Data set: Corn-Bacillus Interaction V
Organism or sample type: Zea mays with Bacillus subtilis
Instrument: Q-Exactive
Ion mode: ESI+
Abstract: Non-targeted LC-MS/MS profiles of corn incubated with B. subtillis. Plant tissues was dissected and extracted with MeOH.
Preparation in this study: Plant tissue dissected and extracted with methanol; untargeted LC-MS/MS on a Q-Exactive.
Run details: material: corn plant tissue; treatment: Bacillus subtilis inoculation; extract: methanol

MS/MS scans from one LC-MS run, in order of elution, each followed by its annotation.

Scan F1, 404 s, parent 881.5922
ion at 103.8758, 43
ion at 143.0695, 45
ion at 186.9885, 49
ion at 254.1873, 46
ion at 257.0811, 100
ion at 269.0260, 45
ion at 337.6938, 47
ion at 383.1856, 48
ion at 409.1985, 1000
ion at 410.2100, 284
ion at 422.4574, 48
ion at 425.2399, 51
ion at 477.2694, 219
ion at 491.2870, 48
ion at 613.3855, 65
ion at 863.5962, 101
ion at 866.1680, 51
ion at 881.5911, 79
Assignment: No annotation.

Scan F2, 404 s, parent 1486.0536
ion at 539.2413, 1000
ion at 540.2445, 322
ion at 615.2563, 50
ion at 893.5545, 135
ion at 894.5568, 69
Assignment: Unknown.

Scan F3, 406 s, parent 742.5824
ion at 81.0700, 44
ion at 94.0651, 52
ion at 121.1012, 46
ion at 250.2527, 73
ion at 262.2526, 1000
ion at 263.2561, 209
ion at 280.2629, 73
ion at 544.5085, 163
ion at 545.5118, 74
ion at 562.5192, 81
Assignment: Lipid HexCer 36:2;O3 (C42H79NO9, [M+H]+); chains and positions are not fixed.
Peak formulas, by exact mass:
  562.5192 C36H68NO3+
  544.5085 C36H66NO2+
  280.2629 C18H34NO+
  262.2526 C18H32N+
  250.2527 C17H32N+
  121.1012 C9H13+
  94.0651 C6H8N+
  81.0700 C6H9+

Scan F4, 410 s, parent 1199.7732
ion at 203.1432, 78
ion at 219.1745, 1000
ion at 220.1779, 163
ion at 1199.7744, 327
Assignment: Antioxidant 1010, CC(C)(C)c1cc(CCC(=O)OCC(COC(=O)CCc2cc(C(C)(C)C)c(O)c(C(C)(C)C)c2)(COC(=O)CCc2cc(C(C)(C)C)c(O)c(C(C)(C)C)c2)COC(=O)CCc2cc(C(C)(C)C)c(O)c(C(C)(C)C)c2)cc(C(C)(C)C)c1O; C73H108O12, [M+Na]+. No standard was run.
Chance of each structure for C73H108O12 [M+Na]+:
  Antioxidant 1010, CC(C)(C)c1cc(CCC(=O)OCC(COC(=O)CCc2cc(C(C)(C)C)c(O)c(C(C)(C)C)c2)(COC(=O)CCc2cc(C(C)(C)C)c(O)c(C(C)(C)C)c2)COC(=O)CCc2cc(C(C)(C)C)c(O)c(C(C)(C)C)c2)cc(C(C)(C)C)c1O (0.96)
  something else (0.04)
Peak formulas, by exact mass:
  1199.7744 C73H108NaO12+ precursor
  219.1745 C15H23O+ (piece *Cc1cc(C(C)(C)C)c(O)c(C(C)(C)C)c1)
  203.1432 C14H19O+

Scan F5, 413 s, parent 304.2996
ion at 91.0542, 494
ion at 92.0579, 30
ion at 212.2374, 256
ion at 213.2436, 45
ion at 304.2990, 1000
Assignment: [M]+ of C21H38N: Benzododecinium, CCCCCCCCCCCC[N+](C)(C)Cc1ccccc1, or an isomer much like it. Class: Benzene and substituted derivatives.
Chance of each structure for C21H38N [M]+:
  Benzododecinium, CCCCCCCCCCCC[N+](C)(C)Cc1ccccc1 (0.94)
  something else (0.06)
Peak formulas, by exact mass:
  304.2990 C21H38N+ precursor
  212.2374 C14H30N+ (C7H8 lost)
  91.0542 C7H7+
